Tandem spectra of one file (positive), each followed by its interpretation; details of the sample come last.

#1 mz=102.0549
strong (>30%): 56.0498 [C3H6N+ loss of CH2O2] 56.0578 60.0447 [C2H6NO+ loss of C2H2O] 84.0444 [C4H6NO+ loss of H2O] 85.0283 [C4H5O2+ loss of NH3] 87.0679 102.0551 [precursor]
medium (5-30%): 55.0545 57.0338 [C3H5O+ loss of CH3NO] 57.0701 58.0653 [C3H8N+ loss of CO2] 67.0543 74.0238 [C2H4NO2+ loss of C2H4] 74.0599 [C3H8NO+ loss of CO] 74.0682 74.0965 84.0808 84.0889 85.0648
weak (<5%): 59.0495 59.0606 70.0368 72.0443 73.0648 75.9759 84.9598
Ion formula C4H8NO2+; adduct and structure open. Estimated probability 0.99. RT = 2.3 min

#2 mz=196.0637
strong (>30%): 56.0498 [C3H6N+] 136.0427 [C4H10NO2S+ loss of C2H4O2] 196.0638 [precursor]
medium (5-30%): 78.9872 177.9826
weak (<5%): 134.9770 179.0372
Ion C6H14NO4S+, likely [M+H]+ of C6H13NO4S; structure open. Estimated probability 0.99. RT = 2.4 min.
Ranked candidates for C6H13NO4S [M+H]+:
  methyl 2-amino-4-methylsulfonylbutanoate, COC(=O)C(N)CCS(C)(=O)=O (43%)
  none of these (57%)

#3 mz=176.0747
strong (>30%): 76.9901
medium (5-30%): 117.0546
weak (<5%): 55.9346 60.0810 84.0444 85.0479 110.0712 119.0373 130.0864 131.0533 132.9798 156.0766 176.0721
No annotation. RT = 2.4 min

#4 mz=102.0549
strong (>30%): 56.0498 [C3H6N+ loss of CH2O2] 85.0284 [C4H5O2+ loss of NH3]
medium (5-30%): 57.0338 [C3H5O+ loss of CH3NO] 74.0600 [C3H8NO+ loss of CO] 84.0443 [C4H6NO+ loss of H2O] 102.0549 [precursor]
weak (<5%): 60.0446 72.0808 74.0238 85.0648 87.0678 98.0963
Ion formula C4H8NO2+; adduct and structure open. Estimated probability 1.00. RT = 2.7 min

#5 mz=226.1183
strong (>30%): 226.1185 [precursor]
medium (5-30%): 83.0603 [C4H7N2+] 129.0659 [C5H9N2O2+ loss of C5H7NO]
weak (<5%): 70.0651 [C4H8N+] 72.0807 113.0711 116.0706 [C5H10NO2+] 141.9779 180.1132 [C9H14N3O+ loss of CH2O2]
Ion C10H16N3O3+, likely [M+H]+ of C10H15N3O3; structure open. Estimated probability 0.99. RT = 2.8 min.
Ranked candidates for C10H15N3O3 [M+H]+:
  NC1=NC(C(=O)N2CCCC2C(=O)O)CC1 (in silico) (17%)
  none of these (83%)

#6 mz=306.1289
strong (>30%): 203.1025 [C8H15N2O4+] 231.0971 [C9H15N2O5+ loss of C2H5NO2]
medium (5-30%): 74.0601 [C3H8NO+] 84.0443 [C4H6NO+] 101.0709 [C4H9N2O+] 102.0551 [C4H8NO2+] 140.0704 [C7H10NO2+] 168.0654 [C8H10NO3+] 185.0926 [C8H13N2O3+] 187.0714 [C7H11N2O4+] 205.0819 [C7H13N2O5+] 306.1277 [precursor]
weak (<5%): 51.0077 56.0497 64.9000 65.9319 69.9283 93.8763 138.8520 141.0653 158.0818 159.0766 170.0446 [C7H8NO4+] 186.0763 213.0869 [C9H13N2O4+ loss of C2H7NO3] 227.0667 260.1237 288.1185
Ion C11H20N3O7+, likely [M+H]+ of C11H19N3O7; structure open. Estimated probability 0.96. RT = 2.5 min.
Ranked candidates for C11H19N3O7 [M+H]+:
  Thr-Glu-Gly, CC(O)C(N)C(=O)NC(CCC(=O)O)C(=O)NCC(=O)O (40%)
  none of these (60%)

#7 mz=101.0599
strong (>30%): 55.0545 [C4H7+ loss of CH2O2] 59.0494 [C3H7O+ loss of C2H2O] 73.0648 [C4H9O+ loss of CO] 83.0491 [C5H7O+ loss of H2O] 83.0855 101.0597 [precursor]
medium (5-30%): 69.0335 [C4H5O+ loss of CH4O] 73.0285 [C3H5O2+ loss of C2H4] 84.0444
weak (<5%): 53.0027 53.0389 55.0181 [C3H3O+ loss of C2H6O] 56.0498 57.0339 57.0533 57.0702 59.9304 69.0933 72.9372 73.0397 83.0127 84.0807
Ion C5H9O2+, likely [M+H]+ of C5H8O2; structure open. Estimated probability 0.98. RT = 2.6 min.
Ranked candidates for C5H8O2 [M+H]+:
  Methyl methacrylate, C=C(C)C(=O)OC (26%)
  Tiglic acid, CC=C(C)C(=O)O (5%)
  none of these (69%)

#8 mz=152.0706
strong (>30%): 110.0600 [C6H8NO+ loss of C2H2O] 152.0706 [precursor]
medium (5-30%): 55.0546 [C4H7+ loss of C4H3NO2] 98.0237 [C4H4NO2+ loss of C4H6] 110.0236 [C5H4NO2+ loss of C3H6]
weak (<5%): 58.0655 59.0732 80.0131 [C4H2NO+ loss of C4H8O] 80.0494 82.0651 96.0440 106.0647 [C7H8N+ loss of CH2O2] 108.0811 111.0442 124.0394 [C6H6NO2+ loss of C2H4] 124.0755 [C7H10NO+ loss of CO] 124.0860 134.0601 [C8H8NO+ loss of H2O]
Ion formula C8H10NO2+; adduct and structure open. Estimated probability 1.00. RT = 2.3 min

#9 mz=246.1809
strong (>30%): 84.0807 [C5H10N+] 129.1022 [C6H13N2O+] 147.1128 [C6H15N2O2+ loss of C5H9NO] 229.1544 [C11H21N2O3+ loss of NH3] 246.1809 [precursor]
medium (5-30%): 72.0807 [C4H10N+] 101.1073 [C5H13N2+] 114.0660 [C4H8N3O+] 130.0863 [C6H12NO2+] 228.1698 [C11H22N3O2+ loss of H2O]
weak (<5%): 100.0756 101.0789 113.1152 129.1388 130.1423 171.1488 172.1525 183.1487 211.1437 212.1282
Ion C11H24N3O3+, likely [M+H]+ of C11H23N3O3; structure open. Class: Carboxylic acids and derivatives. Estimated probability 0.95. RT = 2.4 min.
Ranked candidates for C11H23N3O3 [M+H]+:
  Lysylvaline, CC(C)C(NC(=O)C(N)CCCCN)C(=O)O (30%)
  Valyllysine, CC(C)C(N)C(=O)NC(CCCCN)C(=O)O (5%)
  none of these (65%)

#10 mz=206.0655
strong (>30%): 88.0393 [C3H6NO2+] 146.0448 [C5H8NO4+ loss of C2H4O2]
medium (5-30%): 70.0287 [C3H4NO+] 72.0808 [C4H10N+] 73.0841 116.0528 160.0603 [C6H10NO4+ loss of CH2O2] 206.0662 [precursor]
weak (<5%): 74.0237 100.0393 [C4H6NO2+] 132.1664 134.0448 137.8459 149.0242 188.0920
Ion C7H12NO6+, likely [M+H]+ of C7H11NO6; structure open. Class: Carboxylic acids and derivatives. Estimated probability 0.97. RT = 2.6 min.
Ranked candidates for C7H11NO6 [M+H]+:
  3-amino-4-(1-carboxyethoxy)-4-oxobutanoic acid, CC(OC(=O)C(N)CC(=O)O)C(=O)O (22%)
  2-[[(2S)-2-hydroxypropanoyl]amino]butanedioic acid, CC(O)C(=O)NC(CC(=O)O)C(=O)O (in silico) (6%)
  none of these (72%)

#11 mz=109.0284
strong (>30%): 53.0389 [C4H5+ loss of C2O2] 81.0335 [C5H5O+ loss of CO] 109.0284 [precursor]
medium (5-30%): 55.0182 [C3H3O+ loss of C3H2O] 67.0543 72.9371 90.9477
weak (<5%): 55.0545 68.0495 79.0543 81.0699
Ion formula C6H5O2+; adduct and structure open. Estimated probability 1.00. RT = 2.5 min.
Ranked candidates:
  1,4-benzoquinone, O=C1C=CC(=O)C=C1 as [M+H]+ (27%)
  5-Hydroxymethyl-2-furancarboxaldehyde, O=Cc1ccc(CO)o1 as [M+H-H2O]+ (10%)
  1,2-Benzoquinone, O=C1C=CC=CC1=O as [M+H]+ (6%)
  none of these (57%)

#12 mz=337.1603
strong (>30%): 283.1286 [C13H19N2O5+ loss of 3 H2O]
medium (5-30%): 72.0809 [C4H10N+] 150.0913 [C9H12NO+] 184.0603 [C8H10NO4+] 186.1125 [C9H16NO3+] 204.1239 [C9H18NO4+] 301.1383 [C13H21N2O6+ loss of 2 H2O]
weak (<5%): 53.9325 57.0845 86.0596 215.1021 [C9H15N2O4+]
Ion C13H25N2O8+, likely [M+H]+ of C13H24N2O8; structure open. Estimated probability 0.95. RT = 2.8 min.
Ranked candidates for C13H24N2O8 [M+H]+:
  CC(C)C(NC(=O)CNC(C=O)C(O)C(O)C(O)CO)C(=O)O (in silico) (7%)
  N(alpha)-formyl-N(epsilon)-fructosyllysine, O=CNC(CCCCNCC(=O)C(O)C(O)C(O)CO)C(=O)O (3%)
  none of these (90%)

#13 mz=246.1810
strong (>30%): 72.0808 [C4H10N+] 129.1022 [C6H13N2O+] 147.1128 [C6H15N2O2+ loss of C5H9NO] 246.1810 [precursor]
medium (5-30%): 84.0807 [C5H10N+] 114.0662 [C4H8N3O+] 130.0863 [C6H12NO2+] 228.1705 [C11H22N3O2+ loss of H2O]
weak (<5%): 55.0546 101.1074 [C5H13N2+] 183.1496 211.1445 229.1544 [C11H21N2O3+ loss of NH3]
Ion formula C11H24N3O3+; adduct and structure open. Estimated probability 1.00. RT = 2.3 min

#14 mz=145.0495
strong (>30%): 69.0336 [C4H5O+ loss of C2H4O3] 85.0284 [C4H5O2+ loss of C2H4O2] 99.0441 [C5H7O2+ loss of CH2O2] 127.0390 [C6H7O3+ loss of H2O] 145.0496 [precursor]
medium (5-30%): 53.0389 [C4H5+ loss of C2H4O4] 55.0182 [C3H3O+ loss of C3H6O3] 57.0338 [C3H5O+ loss of C3H4O3] 61.0287 [C2H5O2+ loss of C4H4O2] 71.0492 [C4H7O+ loss of C2H2O3] 81.0335 [C5H5O+ loss of CH2O2 + H2O] 83.0127 97.0284 [C5H5O2+ loss of CH4O2] 101.0233 [C4H5O3+ loss of C2H4O] 109.0285
weak (<5%): 55.0545 [C4H7+ loss of C2H2O4] 56.0498 71.0130 [C3H3O2+ loss of C3H6O2] 73.0284 [C3H5O2+ loss of C3H4O2] 74.0600 84.0441 84.9595 87.0076 87.0440 [C4H7O2+ loss of C2H2O2] 91.0572 100.0755 115.0390 [C5H7O3+ loss of CH2O] 116.9660
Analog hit: Monomethyl glutaric acid | COC(=O)CCCC(=O)O | [M+H-H2O]+ | delta +15.9949 | +O. 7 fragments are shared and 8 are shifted. That gives C6H9O4+. Likely change: an extra oxygen (hydroxylated or oxidized form). The scaffold is a hypothesis. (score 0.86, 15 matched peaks). RT = 2.6 min

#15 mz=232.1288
strong (>30%): 72.0808 [C4H10N+] 133.0608 [C4H9N2O3+ loss of C5H9NO]
medium (5-30%): 215.1026 [C9H15N2O4+ loss of NH3] 232.1292 [precursor]
weak (<5%): 55.0545 87.0554 [C3H7N2O+] 174.1274
Ion formula C9H18N3O4+; adduct and structure open. Class: Carboxylic acids and derivatives. Estimated probability 1.00. RT = 2.5 min

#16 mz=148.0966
strong (>30%): 60.0446 [C2H6NO+ loss of C4H8O2] 74.0236 [C2H4NO2+ loss of C4H10O] 88.0392 [C3H6NO2+ loss of C3H8O] 106.0498 [C3H8NO3+ loss of C3H6]
medium (5-30%): 84.0445 [C4H6NO+ loss of C2H8O2] 84.0808 [C5H10N+ loss of CH2O2 + H2O] 102.0549 [C4H8NO2+ loss of C2H6O] 102.0912 [C5H12NO+ loss of CH2O2] 113.0596 [C6H9O2+ loss of H2O + NH3] 130.0500 130.0861 [C6H12NO2+ loss of H2O] 148.0964 [precursor]
weak (<5%): 58.0652 [C3H8N+ loss of C3H6O3] 95.0491 96.0425 101.0764
Ion formula C6H14NO3+; adduct and structure open. Class: Carboxylic acids and derivatives. Estimated probability 1.00. RT = 2.5 min

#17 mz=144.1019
strong (>30%): 84.0808 [C5H10N+ loss of C2H4O2] 144.1019 [precursor]
medium (5-30%): 72.0808 [C4H10N+ loss of C3H4O2] 100.0757 [C5H10NO+ loss of C2H4O]
weak (<5%): 52.9003 58.0656 67.9434 70.0652 72.0443 98.0599 [C5H8NO+ loss of C2H6O] 98.0962 116.9721
Ion formula C7H14NO2+; adduct and structure open. Estimated probability 0.99. RT = 2.4 min

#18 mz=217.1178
strong (>30%): 73.0285 [C3H5O2+] 130.0500 [C5H8NO3+ loss of C4H9NO] 154.0862 [C8H12NO2+ loss of CH5NO2] 199.1076 [C9H15N2O3+ loss of H2O] 200.0919 [C9H14NO4+ loss of NH3] 217.1189 [precursor]
medium (5-30%): 70.0652 [C4H8N+] 72.0808 [C4H10N+] 84.0804 [C5H10N+] 86.0601 [C4H8NO+] 109.0760 [C6H9N2+] 129.9585 137.1072 [C8H13N2+ loss of CH4O4] 138.0914 [C8H12NO+ loss of CH5NO3] 147.9690 158.1172 [C8H16NO2+ loss of CHNO2] 171.1127 [C8H15N2O2+ loss of CH2O2] 181.0611 199.0709
weak (<5%): 60.0445 [C2H6NO+] 60.0558 88.0757 98.0964 [C6H12N+] 129.1024 [C6H13N2O+ loss of C3H4O3] 158.2061
Ion C9H17N2O4+, likely [M+H]+ of C9H16N2O4; structure open. Class: Carboxylic acids and derivatives. Estimated probability 0.92. RT = 2.5 min

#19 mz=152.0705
strong (>30%): 110.0601 [C6H8NO+ loss of C2H2O] 152.0706 [precursor]
weak (<5%): 56.0617 58.0654 59.0733 95.0601 106.0654 107.0487 107.9598 108.0442 [C6H6NO+ loss of C2H4O] 108.0807 [C7H10N+ loss of CO2] 109.0393 111.0161 111.0438 124.0392 [C6H6NO2+ loss of C2H4] 124.0758 [C7H10NO+ loss of CO] 134.0600 [C8H8NO+ loss of H2O] 135.0305
Ion formula C8H10NO2+; adduct and structure open. Estimated probability 1.00. RT = 2.5 min

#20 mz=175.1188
strong (>30%): 60.0559 70.0652 [C4H8N+] 116.0705 [C5H10NO2+ from *CCCC(N)C(=O)O] 175.1189 [precursor]
medium (5-30%): 130.0975 [C5H12N3O+ loss of CH3NO] 158.0924 [C6H12N3O2+ loss of NH3]
weak (<5%): 72.0808 [C4H10N+] 98.0598 112.0869 [C5H10N3+ loss of CH5NO2] 114.1026 [C5H12N3+ loss of CH3NO2] 115.0864 [C5H11N2O+ loss of CH4N2O] 133.0976 141.0656 157.1084 [C6H13N4O+ loss of H2O]
Level 2: Arginine | C6H14N4O2 | [M+H]+ | N=C(N)NCCCC(N)C(=O)O. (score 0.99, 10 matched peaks). RT = 2.7 min

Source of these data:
Source: Homo sapiens
Preparation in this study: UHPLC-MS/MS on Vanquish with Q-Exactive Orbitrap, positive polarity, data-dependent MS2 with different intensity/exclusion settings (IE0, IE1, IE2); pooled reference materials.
Sample metadata: material: vaginal fluid; method: LC-MS/MS positive, data-dependent MS2 setting IE1
Study: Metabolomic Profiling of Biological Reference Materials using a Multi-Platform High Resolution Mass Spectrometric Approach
Tags: Metabolomics, Biofluid
